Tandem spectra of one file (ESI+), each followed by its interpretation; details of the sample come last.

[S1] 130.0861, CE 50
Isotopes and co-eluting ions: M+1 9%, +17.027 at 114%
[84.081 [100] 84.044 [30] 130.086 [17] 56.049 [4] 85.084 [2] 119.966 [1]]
The ion is C6H12NO2+. Class: Carboxylic acids and derivatives. Possibly formed in the source. Estimated probability 1.00. tR 12.6 min.
Peak formulas, by exact mass: 56.049 C3H6N+ (C3H6O2 lost); 84.044 C4H6NO+ (C2H6O lost); 84.081 C5H10N+ (CH2O2 lost); 130.086 C6H12NO2+ (precursor)

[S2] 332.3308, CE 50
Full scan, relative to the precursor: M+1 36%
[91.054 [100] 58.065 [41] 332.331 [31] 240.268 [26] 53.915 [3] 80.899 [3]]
The ion is C23H42N+. Estimated probability 1.00. tR 12.5 min.
Peak formulas, by exact mass: 58.065 C3H8N+; 91.054 C7H7+; 240.268 C16H34N+ (C7H8 lost); 332.331 C23H42N+ (precursor)

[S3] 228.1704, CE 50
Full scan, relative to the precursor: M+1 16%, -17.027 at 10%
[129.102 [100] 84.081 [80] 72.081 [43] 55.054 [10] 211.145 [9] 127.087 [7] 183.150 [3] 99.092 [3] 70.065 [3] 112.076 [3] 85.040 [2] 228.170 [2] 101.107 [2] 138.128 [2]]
The ion is C11H22N3O2+. Estimated probability 0.98. tR 12.6 min.
Peak formulas, by exact mass: 55.054 C4H7+ (C7H15N3O2 lost); 72.081 C4H10N+ (C7H12N2O2 lost); 84.081 C5H10N+ (C6H12N2O2 lost); 127.087 C6H11N2O+ (C5H11NO lost); 129.102 C6H13N2O+ (C5H9NO lost); 211.145 C11H19N2O2+ (NH3 lost); 228.170 C11H22N3O2+ (precursor)

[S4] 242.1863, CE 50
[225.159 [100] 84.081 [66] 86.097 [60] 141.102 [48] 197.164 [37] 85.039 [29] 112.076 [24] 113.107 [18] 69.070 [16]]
Likely formula C12H23N3O2 ([M+H]+, ion C12H24N3O2+). Estimated probability 0.74. tR 12.6 min.
Peak formulas, by exact mass: 69.070 C5H9+ (C7H15N3O2 lost); 84.081 C5H10N+ (C7H14N2O2 lost); 85.039 C3H5N2O+ (C9H19NO lost); 86.097 C5H12N+ (C7H12N2O2 lost); 112.076 C6H10NO+ (C6H14N2O lost); 113.107 C6H13N2+ (C6H11NO2 lost); 141.102 C7H13N2O+ (C5H11NO lost); 197.164 C11H21N2O+ (CH3NO lost); 225.159 C12H21N2O2+ (NH3 lost)
Ranked candidates for C12H23N3O2 [M+H]+: 3-(4-aminobutyl)-6-(2-methylpropyl)piperazine-2,5-dione, CC(C)CC1NC(=O)C(CCCCN)NC1=O 34%; 3-(4-aminobutyl)-6-[(2S)-butan-2-yl]piperazine-2,5-dione, CCC(C)C1NC(=O)C(CCCCN)NC1=O (in silico) 12%; other 54%

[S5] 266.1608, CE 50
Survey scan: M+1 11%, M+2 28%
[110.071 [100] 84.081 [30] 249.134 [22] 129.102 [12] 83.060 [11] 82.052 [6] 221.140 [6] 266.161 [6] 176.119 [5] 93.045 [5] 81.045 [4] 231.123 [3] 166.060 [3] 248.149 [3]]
The ion is C12H20N5O2+. Class: Carboxylic acids and derivatives. Estimated probability 0.95. tR 12.6 min.
Peak formulas, by exact mass: 81.045 C4H5N2+ (C8H15N3O2 lost); 83.060 C4H7N2+ (C8H13N3O2 lost); 84.081 C5H10N+ (C7H10N4O2 lost); 93.045 C5H5N2+ (C7H15N3O2 lost); 110.071 C5H8N3+ (C7H12N2O2 lost); 129.102 C6H13N2O+ (C6H7N3O lost); 176.119 C10H14N3+ (C2H6N2O2 lost); 249.134 C12H17N4O2+ (NH3 lost); 266.161 C12H20N5O2+ (precursor)

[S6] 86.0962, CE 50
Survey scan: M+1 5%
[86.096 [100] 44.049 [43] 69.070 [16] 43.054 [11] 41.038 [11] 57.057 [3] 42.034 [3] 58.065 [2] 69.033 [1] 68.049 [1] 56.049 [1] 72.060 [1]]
The ion is C5H12N+. Estimated probability 1.00. tR 12.5 min.
Peak formulas, by exact mass: 41.038 C3H5+ (C2H7N lost); 42.034 C2H4N+ (C3H8 lost); 43.054 C3H7+ (C2H5N lost); 44.049 C2H6N+ (C3H6 lost); 69.070 C5H9+ (NH3 lost); 86.096 C5H12N+ (precursor)

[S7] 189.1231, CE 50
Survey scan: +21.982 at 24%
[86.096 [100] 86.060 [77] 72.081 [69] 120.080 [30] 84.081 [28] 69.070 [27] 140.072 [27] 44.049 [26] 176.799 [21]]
The ion is C8H17N2O3+. Class: Carboxylic acids and derivatives. Possibly formed in the source. Estimated probability 1.00. tR 12.6 min.
Peak formulas, by exact mass: 44.049 C2H6N+ (C6H11NO3 lost); 69.070 C5H9+ (C3H8N2O3 lost); 72.081 C4H10N+ (C4H7NO3 lost); 84.081 C5H10N+ (C3H7NO3 lost); 86.060 C4H8NO+ (C4H9NO2 lost); 86.096 C5H12N+ (C3H5NO3 lost)

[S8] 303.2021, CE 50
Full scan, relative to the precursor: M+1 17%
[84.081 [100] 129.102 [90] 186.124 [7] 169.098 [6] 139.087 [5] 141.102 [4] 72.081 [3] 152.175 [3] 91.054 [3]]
Likely formula C13H26N4O4 ([M+H]+, ion C13H27N4O4+). Estimated probability 0.96. tR 12.6 min.
Peak formulas, by exact mass: 84.081 C5H10N+; 129.102 C6H13N2O+ (C7H14N2O3 lost); 139.087 C7H11N2O+ (C6H16N2O3 lost); 169.098 C8H13N2O2+ (C5H14N2O2 lost); 186.124 C8H16N3O2+ (C5H11NO2 lost)
Ranked candidates for C13H26N4O4 [M+H]+: Lys-Val-Gly, CC(C)C(NC(=O)C(N)CCCCN)C(=O)NCC(=O)O 10%; glycylvalyllysine, CC(C)C(NC(=O)CN)C(=O)NC(CCCCN)C(=O)O 9%; other 81%

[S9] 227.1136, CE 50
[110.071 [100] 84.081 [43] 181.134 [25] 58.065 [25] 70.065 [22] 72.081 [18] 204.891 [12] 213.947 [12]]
The ion is C9H15N4O3+. Class: Carboxylic acids and derivatives. Possibly formed in the source. Estimated probability 1.00. tR 12.5 min.
Peak formulas, by exact mass: 58.065 C3H8N+ (C6H7N3O3 lost); 70.065 C4H8N+ (C5H7N3O3 lost); 72.081 C4H10N+ (C5H5N3O3 lost); 84.081 C5H10N+ (C4H5N3O3 lost); 110.071 C5H8N3+ (C4H7NO3 lost)

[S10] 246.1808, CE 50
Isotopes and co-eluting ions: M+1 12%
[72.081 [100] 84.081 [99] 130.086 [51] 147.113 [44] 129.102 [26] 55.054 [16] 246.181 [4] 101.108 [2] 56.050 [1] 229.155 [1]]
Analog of Lysyl-Isoleucine (CCC(C)C(NC(=O)C(N)CCCCN)C(=O)O); mass difference -14.0157, -CH2. Formula C11H23N3O3, [M+H]+. Probably one CH2 fewer (demethylated form or lower homolog); the site is not known. The formula is firmer than the structure. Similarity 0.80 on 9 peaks. tR 12.6 min.
Peak formulas, by exact mass: 55.054 C4H7+ (C7H17N3O3 lost); 56.050 C3H6N+ (C8H18N2O3 lost); 72.081 C4H10N+ (C7H14N2O3 lost); 84.081 C5H10N+ (C6H14N2O3 lost); 101.108 C5H13N2+ (C6H11NO3 lost); 129.102 C6H13N2O+ (C5H11NO2 lost); 130.086 C6H12NO2+ (C5H12N2O lost); 147.113 C6H15N2O2+ (C5H9NO lost); 229.155 C11H21N2O3+ (NH3 lost); 246.181 C11H24N3O3+ (precursor)

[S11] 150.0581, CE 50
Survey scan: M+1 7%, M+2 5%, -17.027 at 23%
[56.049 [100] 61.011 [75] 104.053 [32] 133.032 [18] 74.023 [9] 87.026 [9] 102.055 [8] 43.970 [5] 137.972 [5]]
C5H11NO2S, seen as [M+H]+. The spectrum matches Methionine, CSCCC(N)C(=O)O (MSI level 2). Belongs to Organic acids and derivatives > Carboxylic acids and derivatives. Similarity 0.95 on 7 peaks. tR 12.6 min.
Peak formulas, by exact mass: 56.049 C3H6N+ (C2H6O2S lost); 61.011 C2H5S+ (C3H7NO2 lost); 74.023 C2H4NO2+ (C3H8S lost); 87.026 C4H7S+ (CH5NO2 lost); 102.055 C4H8NO2+ (CH4S lost); 104.053 C4H10NS+ (CH2O2 lost); 133.032 C5H9O2S+ (NH3 lost)

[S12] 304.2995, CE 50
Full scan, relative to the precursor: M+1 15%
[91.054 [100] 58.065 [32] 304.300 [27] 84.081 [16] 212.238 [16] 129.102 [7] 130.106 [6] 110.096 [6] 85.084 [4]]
The ion is C21H38N+. Class: Benzene and substituted derivatives. Estimated probability 1.00. tR 12.5 min.
Peak formulas, by exact mass: 58.065 C3H8N+; 84.081 C5H10N+; 91.054 C7H7+; 110.096 C7H12N+ (C14H26 lost); 212.238 C14H30N+ (C7H8 lost); 304.300 C21H38N+ (precursor)

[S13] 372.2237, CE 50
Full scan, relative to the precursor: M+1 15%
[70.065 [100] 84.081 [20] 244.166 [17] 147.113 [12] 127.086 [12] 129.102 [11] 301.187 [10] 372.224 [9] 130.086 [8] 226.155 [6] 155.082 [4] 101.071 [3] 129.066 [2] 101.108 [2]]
Likely formula C16H29N5O5 ([M+H]+, ion C16H30N5O5+). Class: Polypeptides. Estimated probability 1.00. tR 12.5 min.
Peak formulas, by exact mass: 70.065 C4H8N+; 84.081 C5H10N+; 127.086 C6H11N2O+; 129.102 C6H13N2O+; 130.086 C6H12NO2+; 147.113 C6H15N2O2+; 155.082 C7H11N2O2+; 226.155 C11H20N3O2+ (C5H10N2O3 lost); 244.166 C11H22N3O3+ (C5H8N2O2 lost); 301.187 C13H25N4O4+ (C3H5NO lost); 372.224 C16H30N5O5+ (precursor)
Ranked candidates for C16H29N5O5 [M+H]+: CC(N)C(=O)NCC(=O)N1CCCC1C(=O)NC(CCCCN)C(=O)O (in silico) 23%; other 77%

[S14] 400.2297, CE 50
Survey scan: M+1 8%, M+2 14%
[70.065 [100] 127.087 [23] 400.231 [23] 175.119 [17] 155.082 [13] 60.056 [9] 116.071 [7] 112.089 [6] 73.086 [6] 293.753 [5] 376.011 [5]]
Likely formula C16H29N7O5 ([M+H]+, ion C16H30N7O5+). Class: Polypeptides. Estimated probability 0.97. tR 12.6 min.
Peak formulas, by exact mass: 70.065 C4H8N+; 116.071 C5H10NO2+; 127.087 C6H11N2O+; 155.082 C7H11N2O2+; 175.119 C6H15N4O2+; 400.231 C16H30N7O5+ (precursor)

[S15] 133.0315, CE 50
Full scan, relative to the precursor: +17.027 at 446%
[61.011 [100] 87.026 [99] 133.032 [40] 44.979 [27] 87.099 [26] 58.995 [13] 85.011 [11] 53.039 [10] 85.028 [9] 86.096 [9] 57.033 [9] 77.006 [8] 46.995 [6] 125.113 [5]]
The ion is C5H9O2S+. Estimated probability 1.00. tR 12.5 min.
Peak formulas, by exact mass: 44.979 CHS+ (C4H8O2 lost); 46.995 CH3S+ (C4H6O2 lost); 53.039 C4H5+ (CH4O2S lost); 57.033 C3H5O+ (C2H4OS lost); 58.995 C2H3S+ (C3H6O2 lost); 61.011 C2H5S+ (C3H4O2 lost); 77.006 C2H5OS+ (C3H4O lost); 85.011 C4H5S+ (CH4O2 lost); 85.028 C4H5O2+ (CH4S lost); 87.026 C4H7S+ (CH2O2 lost); 133.032 C5H9O2S+ (precursor)

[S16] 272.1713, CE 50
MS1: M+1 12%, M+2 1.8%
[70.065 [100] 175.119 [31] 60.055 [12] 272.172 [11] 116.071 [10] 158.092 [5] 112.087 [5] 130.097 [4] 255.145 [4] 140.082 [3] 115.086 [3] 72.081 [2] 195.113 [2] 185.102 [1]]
Likely formula C11H21N5O3 ([M+H]+, ion C11H22N5O3+). Class: Carboxylic acids and derivatives. Estimated probability 0.99. tR 12.6 min.
Peak formulas, by exact mass: 70.065 C4H8N+; 112.087 C5H10N3+ (C6H12N2O3 lost); 116.071 C5H10NO2+ (C6H12N4O lost); 130.097 C5H12N3O+ (C6H10N2O2 lost); 158.092 C6H12N3O2+ (C5H10N2O lost); 175.119 C6H15N4O2+ (C5H7NO lost); 272.172 C11H22N5O3+ (precursor)
Ranked candidates for C11H21N5O3 [M+H]+: NC(N)=NCCCC(N)C(=O)N1CCCC1C(=O)O 40%; Prolylarginine, N=C(N)NCCCC(NC(=O)C1CCCN1)C(=O)O 7%; other 53%

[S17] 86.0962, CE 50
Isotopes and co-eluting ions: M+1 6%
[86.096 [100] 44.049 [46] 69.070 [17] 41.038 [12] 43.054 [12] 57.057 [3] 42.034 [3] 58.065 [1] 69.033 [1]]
The ion is C5H12N+. Estimated probability 1.00. tR 12.6 min.
Peak formulas, by exact mass: 41.038 C3H5+ (C2H7N lost); 42.034 C2H4N+ (C3H8 lost); 43.054 C3H7+ (C2H5N lost); 44.049 C2H6N+ (C3H6 lost); 69.070 C5H9+ (NH3 lost); 86.096 C5H12N+ (precursor)

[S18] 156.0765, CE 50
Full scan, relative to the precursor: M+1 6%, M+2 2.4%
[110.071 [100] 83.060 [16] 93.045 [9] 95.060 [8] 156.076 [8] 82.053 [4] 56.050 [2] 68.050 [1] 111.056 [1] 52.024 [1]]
C6H9N3O2, seen as [M+H]+. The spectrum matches histidine, NC(Cc1cnc[nH]1)C(=O)O (MSI level 2). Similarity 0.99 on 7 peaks. tR 12.6 min.
Peak formulas, by exact mass: 56.050 C3H6N+ (C3H4N2O2 lost); 68.050 C4H6N+ (C2H4N2O2 lost); 83.060 C4H7N2+ (*Cc1cnc[nH]1); 93.045 C5H5N2+ (CH5NO2 lost); 95.060 C5H7N2+ (CH3NO2 lost); 110.071 C5H8N3+ histidine immonium; 111.056 C5H7N2O+ (CH3NO lost); 156.076 C6H10N3O2+ (precursor)

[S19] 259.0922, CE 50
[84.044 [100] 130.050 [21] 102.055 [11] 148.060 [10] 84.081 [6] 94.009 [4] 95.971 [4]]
The ion is C10H15N2O6+. Class: Carboxylic acids and derivatives. Estimated probability 1.00. tR 12.6 min.
Peak formulas, by exact mass: 84.044 C4H6NO+ (C6H9NO5 lost); 84.081 C5H10N+ (C5H5NO6 lost); 102.055 C4H8NO2+ (C6H7NO4 lost); 130.050 C5H8NO3+ (C5H7NO3 lost); 148.060 C5H10NO4+ (C5H5NO2 lost)

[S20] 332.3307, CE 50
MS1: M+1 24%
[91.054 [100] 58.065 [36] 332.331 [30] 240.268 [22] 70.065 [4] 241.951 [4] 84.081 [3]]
The ion is C23H42N+. Class: Benzene and substituted derivatives. Estimated probability 1.00. tR 12.6 min.
Peak formulas, by exact mass: 58.065 C3H8N+; 70.065 C4H8N+; 91.054 C7H7+; 240.268 C16H34N+ (C7H8 lost); 332.331 C23H42N+ (precursor)

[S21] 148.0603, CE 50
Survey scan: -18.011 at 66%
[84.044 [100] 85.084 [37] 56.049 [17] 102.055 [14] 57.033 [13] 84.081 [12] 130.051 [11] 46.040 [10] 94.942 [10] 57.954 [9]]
Likely formula C5H9NO4 ([M+H]+, ion C5H10NO4+). Class: Carboxylic acids and derivatives. Estimated probability 0.96. tR 12.6 min.
Peak formulas, by exact mass: 56.049 C3H6N+ (C2H4O4 lost); 57.033 C3H5O+ (C2H5NO3 lost); 84.044 C4H6NO+ (CH2O2 + H2O lost); 102.055 C4H8NO2+ (CH2O2 lost)
Ranked candidates for C5H9NO4 [M+H]+: glutamic acid, NC(CCC(=O)O)C(=O)O 35%; other 65%

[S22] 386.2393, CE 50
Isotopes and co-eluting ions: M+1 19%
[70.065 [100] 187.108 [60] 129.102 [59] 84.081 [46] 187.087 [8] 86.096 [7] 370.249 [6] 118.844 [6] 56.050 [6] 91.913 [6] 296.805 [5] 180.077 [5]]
Likely formula C17H31N5O5 ([M+H]+, ion C17H32N5O5+). Class: Polypeptides. Estimated probability 0.98. tR 12.6 min.
Peak formulas, by exact mass: 56.050 C3H6N+; 70.065 C4H8N+; 84.081 C5H10N+; 86.096 C5H12N+; 129.102 C6H13N2O+; 187.087 C11H11N2O+ (C6H21N3O4 lost); 187.108 C8H15N2O3+ (C9H17N3O2 lost)
Ranked candidates for C17H31N5O5 [M+H]+: CC(NC(=O)C1CCCN1C(=O)C(C)NC(=O)C(N)CCCCN)C(=O)O (in silico) 14%; CC(N)C(=O)NC(CCCCN)C(=O)N1CCCC1C(=O)NC(C)C(=O)O (in silico) 3%; other 83%

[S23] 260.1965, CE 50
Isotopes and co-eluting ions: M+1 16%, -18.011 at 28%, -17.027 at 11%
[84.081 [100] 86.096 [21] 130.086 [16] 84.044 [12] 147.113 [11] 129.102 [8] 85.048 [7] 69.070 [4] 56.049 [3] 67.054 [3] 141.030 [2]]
Formula C12H25N3O3, ion [M+H]+. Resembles H-Lys-Leu-OH (CC(C)CC(NC(=O)C(N)CCCCN)C(=O)O) but not peak for peak; possibly an isomer. The spectrum does not separate it from Lysyl-Isoleucine (CCC(C)C(NC(=O)C(N)CCCCN)C(=O)O). Class: Organic acids and derivatives / Carboxylic acids and derivatives. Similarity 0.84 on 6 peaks. tR 12.5 min.
Peak formulas, by exact mass: 56.049 C3H6N+; 67.054 C5H7+ (C7H19N3O3 lost); 84.081 C5H10N+ (C7H16N2O3 lost); 86.096 C5H12N+ (C7H14N2O3 lost); 129.102 C6H13N2O+ (C6H13NO2 lost); 130.086 C6H12NO2+ (C6H14N2O lost); 147.113 C6H15N2O2+ (C6H11NO lost)

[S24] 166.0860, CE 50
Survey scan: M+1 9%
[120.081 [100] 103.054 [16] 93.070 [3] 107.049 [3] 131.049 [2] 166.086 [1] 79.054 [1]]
Putatively Phenylalanine (C9H11NO2, [M+H]+): c1ccccc1CC(N)C(=O)O. (Organic acids and derivatives > Carboxylic acids and derivatives). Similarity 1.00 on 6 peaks. tR 12.6 min.
Peak formulas, by exact mass: 79.054 C6H7+ (C3H5NO2 lost); 93.070 C7H9+ (C2H3NO2 lost); 103.054 C8H7+ (CH5NO2 lost); 107.049 C7H7O+ (C2H5NO lost); 120.081 C8H10N+ (CH2O2 lost); 131.049 C9H7O+ (H2O + NH3 lost); 166.086 C9H12NO2+ (precursor)

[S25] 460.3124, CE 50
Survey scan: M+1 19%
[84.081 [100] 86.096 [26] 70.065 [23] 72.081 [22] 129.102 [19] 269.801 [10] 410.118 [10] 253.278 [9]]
Likely formula C21H41N5O6 ([M+H]+, ion C21H42N5O6+). Estimated probability 0.96. tR 12.5 min.
Peak formulas, by exact mass: 70.065 C4H8N+; 72.081 C4H10N+; 84.081 C5H10N+; 86.096 C5H12N+; 129.102 C6H13N2O+

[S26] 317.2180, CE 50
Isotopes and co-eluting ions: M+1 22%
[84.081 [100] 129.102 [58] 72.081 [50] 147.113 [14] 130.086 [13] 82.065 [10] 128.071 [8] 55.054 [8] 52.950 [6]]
Likely formula C14H28N4O4 ([M+H]+, ion C14H29N4O4+). Class: Polypeptides. Estimated probability 0.98. tR 12.6 min.
Peak formulas, by exact mass: 55.054 C4H7+; 72.081 C4H10N+; 82.065 C5H8N+; 84.081 C5H10N+; 128.071 C6H10NO2+ (C8H19N3O2 lost); 129.102 C6H13N2O+ (C8H16N2O3 lost); 130.086 C6H12NO2+ (C8H17N3O2 lost); 147.113 C6H15N2O2+ (C8H14N2O2 lost)
Ranked candidates for C14H28N4O4 [M+H]+: valylalanyllysine, CC(NC(=O)C(N)C(C)C)C(=O)NC(CCCCN)C(=O)O 19%; other 81%

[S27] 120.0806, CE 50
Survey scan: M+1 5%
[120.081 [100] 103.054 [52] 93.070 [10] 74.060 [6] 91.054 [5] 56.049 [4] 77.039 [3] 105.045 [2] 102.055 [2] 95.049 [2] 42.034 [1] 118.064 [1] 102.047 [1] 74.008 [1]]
The ion is C8H10N+. Possibly formed in the source. Estimated probability 1.00. Possibly an in-source product of S24. tR 12.6 min.
Peak formulas, by exact mass: 56.049 C3H6N+ (C5H4 lost); 77.039 C6H5+ (C2H5N lost); 91.054 C7H7+ (CH3N lost); 93.070 C7H9+ (HCN lost); 103.054 C8H7+ (NH3 lost); 120.081 C8H10N+ (precursor)

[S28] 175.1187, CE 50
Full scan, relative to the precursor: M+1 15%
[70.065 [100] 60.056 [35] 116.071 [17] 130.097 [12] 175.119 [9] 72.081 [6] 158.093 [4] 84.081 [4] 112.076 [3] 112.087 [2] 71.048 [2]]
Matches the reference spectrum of Arginine. Formula C6H14N4O2, ion [M+H]+, structure NC(=N)NCCCC(N)C(=O)O. Compound class: Organic acids and derivatives / Carboxylic acids and derivatives. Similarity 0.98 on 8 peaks. tR 12.5 min.
Peak formulas, by exact mass: 70.065 C4H8N+ (C2H7N3O2 lost); 71.048 C4H7O+ (C2H8N4O lost); 72.081 C4H10N+ (C2H5N3O2 lost); 112.087 C5H10N3+ (CH5NO2 lost); 116.071 C5H10NO2+ (*CCCC(N)C(=O)O); 130.097 C5H12N3O+ (CH3NO lost); 158.093 C6H12N3O2+ (NH3 lost); 175.119 C6H15N4O2+ (precursor)

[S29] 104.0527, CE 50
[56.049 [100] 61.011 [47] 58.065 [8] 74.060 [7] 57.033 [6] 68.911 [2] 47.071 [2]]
The ion is C4H10NS+. Possibly formed in the source. Estimated probability 1.00. tR 12.6 min.
Peak formulas, by exact mass: 56.049 C3H6N+ (CH4S lost); 58.065 C3H8N+ (CH2S lost); 61.011 C2H5S+ (C2H5N lost)

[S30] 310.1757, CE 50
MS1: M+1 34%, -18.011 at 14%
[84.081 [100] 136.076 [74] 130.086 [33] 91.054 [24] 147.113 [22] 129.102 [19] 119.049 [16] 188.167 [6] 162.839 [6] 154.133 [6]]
The ion is C15H24N3O4+. Class: Carboxylic acids and derivatives. Estimated probability 1.00. tR 12.6 min.
Peak formulas, by exact mass: 84.081 C5H10N+; 91.054 C7H7+; 119.049 C8H7O+ (C7H17N3O3 lost); 129.102 C6H13N2O+ (C9H11NO3 lost); 130.086 C6H12NO2+ (C9H12N2O2 lost); 136.076 C8H10NO+ (C7H14N2O3 lost); 147.113 C6H15N2O2+ (C9H9NO2 lost); 154.133 C8H16N3+ (C7H8O4 lost)

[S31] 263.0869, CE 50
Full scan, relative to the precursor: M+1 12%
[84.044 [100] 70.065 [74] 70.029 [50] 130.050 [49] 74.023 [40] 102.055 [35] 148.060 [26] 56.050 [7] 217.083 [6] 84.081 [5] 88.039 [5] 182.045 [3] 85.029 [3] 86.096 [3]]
Likely formula C9H14N2O7 ([M+H]+, ion C9H15N2O7+). Estimated probability 1.00. tR 12.6 min.
Peak formulas, by exact mass: 56.050 C3H6N+; 70.029 C3H4NO+ (C6H11NO6 lost); 70.065 C4H8N+ (C5H7NO7 lost); 74.023 C2H4NO2+ (C7H11NO5 lost); 84.044 C4H6NO+ (C5H9NO6 lost); 84.081 C5H10N+ (C4H5NO7 lost); 88.039 C3H6NO2+ (C6H9NO5 lost); 102.055 C4H8NO2+ (C5H7NO5 lost); 130.050 C5H8NO3+ (C4H7NO4 lost); 148.060 C5H10NO4+ (C4H5NO3 lost)
Ranked candidates for C9H14N2O7 [M+H]+: beta-Asp-Glu, NC(CC(=O)NC(CCC(=O)O)C(=O)O)C(=O)O 25%; Glutamylaspartate, NC(CCC(=O)NC(CC(=O)O)C(=O)O)C(=O)O 7%; Asp-Glu, NC(CC(=O)O)C(=O)NC(CCC(=O)O)C(=O)O 5%; NC(CCC(=O)O)C(=O)NC(CC(=O)O)C(=O)O 3%; other 60%

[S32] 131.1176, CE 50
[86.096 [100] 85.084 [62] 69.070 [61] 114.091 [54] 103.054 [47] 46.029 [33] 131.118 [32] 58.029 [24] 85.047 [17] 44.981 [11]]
Likely formula C6H14N2O ([M+H]+, ion C6H15N2O+). Class: Carboxylic acids and derivatives. Estimated probability 0.97. tR 12.6 min.
Peak formulas, by exact mass: 46.029 CH4NO+ (C5H11N lost); 58.029 C2H4NO+ (C4H11N lost); 69.070 C5H9+ (CH6N2O lost); 86.096 C5H12N+ (CH3NO lost); 114.091 C6H12NO+ (NH3 lost); 131.118 C6H15N2O+ (precursor)
Ranked candidates for C6H14N2O [M+H]+: N-(5-aminopentyl)formamide, NCCCCCNC=O 45%; other 55%

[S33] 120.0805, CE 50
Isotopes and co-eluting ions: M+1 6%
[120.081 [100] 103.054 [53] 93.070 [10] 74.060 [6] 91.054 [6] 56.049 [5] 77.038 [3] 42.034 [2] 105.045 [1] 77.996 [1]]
The ion is C8H10N+. Possibly formed in the source. Estimated probability 1.00. tR 12.5 min.
Peak formulas, by exact mass: 56.049 C3H6N+ (C5H4 lost); 77.038 C6H5+ (C2H5N lost); 91.054 C7H7+ (CH3N lost); 93.070 C7H9+ (HCN lost); 103.054 C8H7+ (NH3 lost); 120.081 C8H10N+ (precursor)

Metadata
Sample origin: Escherichia coli
MS platform: Thermo Orbitrap Exploris 240
Time: 4 h
Treatment: untreated growth control
Strain: clinical isolate
Material: culture supernatant
Data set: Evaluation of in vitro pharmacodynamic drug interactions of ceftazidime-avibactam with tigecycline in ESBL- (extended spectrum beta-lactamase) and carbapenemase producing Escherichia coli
